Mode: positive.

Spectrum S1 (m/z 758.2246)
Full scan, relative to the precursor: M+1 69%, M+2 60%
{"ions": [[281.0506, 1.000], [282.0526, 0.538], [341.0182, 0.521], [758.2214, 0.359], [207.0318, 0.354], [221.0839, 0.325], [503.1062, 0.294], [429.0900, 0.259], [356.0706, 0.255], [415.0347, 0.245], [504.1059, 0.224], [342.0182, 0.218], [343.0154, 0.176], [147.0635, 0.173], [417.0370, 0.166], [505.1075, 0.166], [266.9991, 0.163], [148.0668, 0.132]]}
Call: No confident match or formula. tR 10.4 min. Collision energy 15.

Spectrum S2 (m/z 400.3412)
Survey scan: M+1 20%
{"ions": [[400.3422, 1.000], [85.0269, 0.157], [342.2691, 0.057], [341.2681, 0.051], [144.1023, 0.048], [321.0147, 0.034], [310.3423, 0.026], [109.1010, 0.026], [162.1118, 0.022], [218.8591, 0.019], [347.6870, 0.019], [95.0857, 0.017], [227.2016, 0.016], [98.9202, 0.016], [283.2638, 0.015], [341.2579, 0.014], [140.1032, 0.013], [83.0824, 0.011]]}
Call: Fragments are those of a acylcarnitine. Mass fits CAR 16:0, C23H45NO4, as [M+H]+. tR 2.8 min. Collision energy 15.
Fragment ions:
m/z 85.0269 C4H5O2+
m/z 95.0857 C7H11+
m/z 109.1010 C8H13+
m/z 144.1023 C7H14NO2+
m/z 162.1118 C7H16NO3+
m/z 227.2016 C14H27O2+
m/z 283.2638 C18H35O2+
m/z 310.3423 C21H44N+ loss of C2H2O4
m/z 341.2681 C20H37O4+ loss of C3H9N
m/z 400.3422 C23H46NO4+ (precursor)

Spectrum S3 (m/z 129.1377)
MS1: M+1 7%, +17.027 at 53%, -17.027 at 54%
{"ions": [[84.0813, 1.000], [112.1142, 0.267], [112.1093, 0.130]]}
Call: Likely formula C7H16N2 ([M+H]+, ion C7H17N2+). tR 8.6 min. Collision energy 15.
Fragment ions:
m/z 84.0813 C5H10N+ loss of C2H7N

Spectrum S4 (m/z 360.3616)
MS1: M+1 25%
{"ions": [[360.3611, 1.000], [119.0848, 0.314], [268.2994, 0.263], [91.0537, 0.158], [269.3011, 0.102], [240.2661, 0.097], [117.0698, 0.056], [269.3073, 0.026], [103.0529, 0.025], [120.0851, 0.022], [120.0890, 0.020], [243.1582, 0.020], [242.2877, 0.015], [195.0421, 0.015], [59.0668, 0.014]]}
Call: Composition C25H46N+; not identified further. Likely class: Benzene and substituted derivatives. tR 7.8 min. Collision energy 15.
Fragment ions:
m/z 91.0537 C7H7+
m/z 103.0529 C8H7+
m/z 117.0698 C9H9+
m/z 119.0848 C9H11+
m/z 240.2661 C16H34N+
m/z 268.2994 C18H38N+ loss of C7H8
m/z 360.3611 C25H46N+ (precursor)

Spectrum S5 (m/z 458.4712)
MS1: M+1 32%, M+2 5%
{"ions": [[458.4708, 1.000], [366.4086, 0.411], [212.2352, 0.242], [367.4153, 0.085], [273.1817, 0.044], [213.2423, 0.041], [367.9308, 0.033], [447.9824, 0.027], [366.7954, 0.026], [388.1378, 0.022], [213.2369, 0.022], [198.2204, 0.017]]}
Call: Likely formula C32H60N ([M]+, ion C32H60N+). Likely class: Benzene and substituted derivatives. tR 5.6 min. Collision energy 15.
Fragment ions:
m/z 198.2204 C13H28N+
m/z 212.2352 C14H30N+
m/z 366.4086 C25H52N+ loss of C7H8
m/z 458.4708 C32H60N+ (precursor)
Possible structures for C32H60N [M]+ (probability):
30% benzyl-didodecyl-methylazanium, CCCCCCCCCCCC[N+](C)(CCCCCCCCCCCC)Cc1ccccc1
70% not listed

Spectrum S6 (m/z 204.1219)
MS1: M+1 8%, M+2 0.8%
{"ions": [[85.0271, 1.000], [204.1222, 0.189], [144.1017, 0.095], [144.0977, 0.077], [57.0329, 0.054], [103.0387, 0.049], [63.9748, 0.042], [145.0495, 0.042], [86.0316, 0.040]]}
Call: Composition C9H18NO4+; not identified further. tR 7.9 min. Collision energy 15.
Fragment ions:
m/z 57.0329 C3H5O+
m/z 85.0271 C4H5O2+
m/z 103.0387 C4H7O3+
m/z 144.1017 C7H14NO2+ loss of C2H4O2
m/z 145.0495 C6H9O4+ loss of C3H9N
m/z 204.1222 C9H18NO4+ (precursor)

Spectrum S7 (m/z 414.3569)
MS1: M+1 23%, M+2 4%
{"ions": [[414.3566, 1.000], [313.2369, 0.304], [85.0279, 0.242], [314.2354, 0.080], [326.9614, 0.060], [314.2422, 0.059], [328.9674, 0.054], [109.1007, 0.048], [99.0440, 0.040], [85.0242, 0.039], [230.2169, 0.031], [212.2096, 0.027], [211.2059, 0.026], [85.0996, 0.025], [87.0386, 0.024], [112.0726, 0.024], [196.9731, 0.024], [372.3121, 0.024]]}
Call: acylcarnitine; CAR 17:0; C24H47NO4; [M+H]+. tR 2.2 min. Collision energy 15.
Fragment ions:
m/z 85.0279 C4H5O2+
m/z 85.0996 C6H13+
m/z 99.0440 C5H7O2+
m/z 109.1007 C8H13+
m/z 211.2059 C14H27O+
m/z 313.2369 C18H33O4+
m/z 372.3121 C21H42NO4+ loss of C3H6
m/z 414.3566 C24H48NO4+ (precursor)

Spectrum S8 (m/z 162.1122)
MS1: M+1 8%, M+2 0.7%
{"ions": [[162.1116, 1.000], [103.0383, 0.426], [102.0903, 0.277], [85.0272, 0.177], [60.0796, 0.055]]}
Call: Composition C7H16NO3+; not identified further. tR 9.8 min. Collision energy 15.
Fragment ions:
m/z 60.0796 C3H10N+
m/z 85.0272 C4H5O2+ loss of C3H11NO
m/z 102.0903 C5H12NO+ loss of C2H4O2
m/z 103.0383 C4H7O3+ loss of C3H9N
m/z 162.1116 C7H16NO3+ (precursor)

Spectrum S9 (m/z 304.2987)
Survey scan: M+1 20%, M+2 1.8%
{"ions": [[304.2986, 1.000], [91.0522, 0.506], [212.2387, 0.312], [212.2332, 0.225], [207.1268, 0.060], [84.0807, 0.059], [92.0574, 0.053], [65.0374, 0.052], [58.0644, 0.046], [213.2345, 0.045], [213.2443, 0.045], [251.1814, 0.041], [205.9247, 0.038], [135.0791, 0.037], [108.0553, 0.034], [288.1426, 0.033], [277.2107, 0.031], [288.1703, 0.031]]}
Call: Composition C21H38N+; not identified further. Likely class: Benzene and substituted derivatives. tR 8.8 min. Collision energy 15.
Fragment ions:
m/z 58.0644 C3H8N+
m/z 65.0374 C5H5+
m/z 84.0807 C5H10N+
m/z 91.0522 C7H7+
m/z 212.2387 C14H30N+ loss of C7H8
m/z 304.2986 C21H38N+ (precursor)

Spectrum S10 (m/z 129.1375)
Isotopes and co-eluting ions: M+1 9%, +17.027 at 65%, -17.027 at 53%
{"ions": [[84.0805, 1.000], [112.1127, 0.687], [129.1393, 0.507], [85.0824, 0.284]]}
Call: Likely formula C7H16N2 ([M+H]+, ion C7H17N2+). tR 9.0 min. Collision energy 15.
Fragment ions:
m/z 84.0805 C5H10N+ loss of C2H7N
m/z 112.1127 C7H14N+ loss of NH3
m/z 129.1393 C7H17N2+ (precursor)
Possible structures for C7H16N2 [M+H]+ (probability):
10% 3-pyrrolidin-1-ylpropan-1-amine, NCCCN1CCCC1
6% (1-ethylpyrrolidin-2-yl)methanamine, CCN1CCCC1CN
4% 1-Methylpyrrolidine-2-ethylamine, CN1CCCC1CCN
80% not listed

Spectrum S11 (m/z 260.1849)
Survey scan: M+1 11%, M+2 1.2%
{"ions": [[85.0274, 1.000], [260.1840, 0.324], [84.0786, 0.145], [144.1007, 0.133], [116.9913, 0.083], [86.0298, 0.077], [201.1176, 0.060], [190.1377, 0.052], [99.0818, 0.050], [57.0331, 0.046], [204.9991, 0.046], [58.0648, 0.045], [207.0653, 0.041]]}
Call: Composition C13H26NO4+; not identified further. Likely class: Fatty Acyls. tR 3.6 min. Collision energy 15.
Fragment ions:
m/z 57.0331 C3H5O+
m/z 58.0648 C3H8N+
m/z 84.0786 C5H10N+
m/z 85.0274 C4H5O2+
m/z 99.0818 C6H11O+
m/z 144.1007 C7H14NO2+
m/z 260.1840 C13H26NO4+ (precursor)

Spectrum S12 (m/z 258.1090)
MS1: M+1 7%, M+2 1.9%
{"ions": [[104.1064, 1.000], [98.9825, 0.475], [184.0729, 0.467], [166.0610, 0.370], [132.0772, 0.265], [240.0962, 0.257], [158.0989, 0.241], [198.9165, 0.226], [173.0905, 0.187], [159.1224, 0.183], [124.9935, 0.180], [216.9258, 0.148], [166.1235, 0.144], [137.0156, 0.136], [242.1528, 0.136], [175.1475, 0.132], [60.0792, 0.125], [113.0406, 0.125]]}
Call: Composition C8H21NO6P+; not identified further. Likely class: Glycerophospholipids. tR 10.9 min. Collision energy 15.
Fragment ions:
m/z 60.0792 C3H10N+
m/z 98.9825 H4O4P+
m/z 104.1064 C5H14NO+
m/z 166.0610 C5H13NO3P+ loss of C3H8O3
m/z 184.0729 C5H15NO4P+ loss of C3H6O2
m/z 240.0962 C8H19NO5P+ loss of H2O

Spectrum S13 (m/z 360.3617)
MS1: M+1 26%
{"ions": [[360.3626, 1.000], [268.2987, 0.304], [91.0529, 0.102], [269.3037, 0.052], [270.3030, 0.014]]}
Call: Composition C25H46N+; not identified further. Likely class: Benzene and substituted derivatives. tR 5.9 min. Collision energy 15.
Fragment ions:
m/z 91.0529 C7H7+
m/z 268.2987 C18H38N+ loss of C7H8
m/z 360.3626 C25H46N+ (precursor)

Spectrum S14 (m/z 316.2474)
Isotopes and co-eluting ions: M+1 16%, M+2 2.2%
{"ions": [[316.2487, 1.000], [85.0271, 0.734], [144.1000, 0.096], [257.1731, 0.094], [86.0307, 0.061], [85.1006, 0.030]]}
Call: CAR 10:0, C17H33NO4, [M+H]+; acylcarnitine by its class-specific fragments. The spectrum gives chain length, not branching or attachment site. tR 3.5 min. Collision energy 15.
Fragment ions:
m/z 85.0271 C4H5O2+
m/z 85.1006 C6H13+
m/z 144.1000 C7H14NO2+
m/z 257.1731 C14H25O4+ loss of C3H9N
m/z 316.2487 C17H34NO4+ (precursor)

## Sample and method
MS platform: Waters SYNAPT G2-S
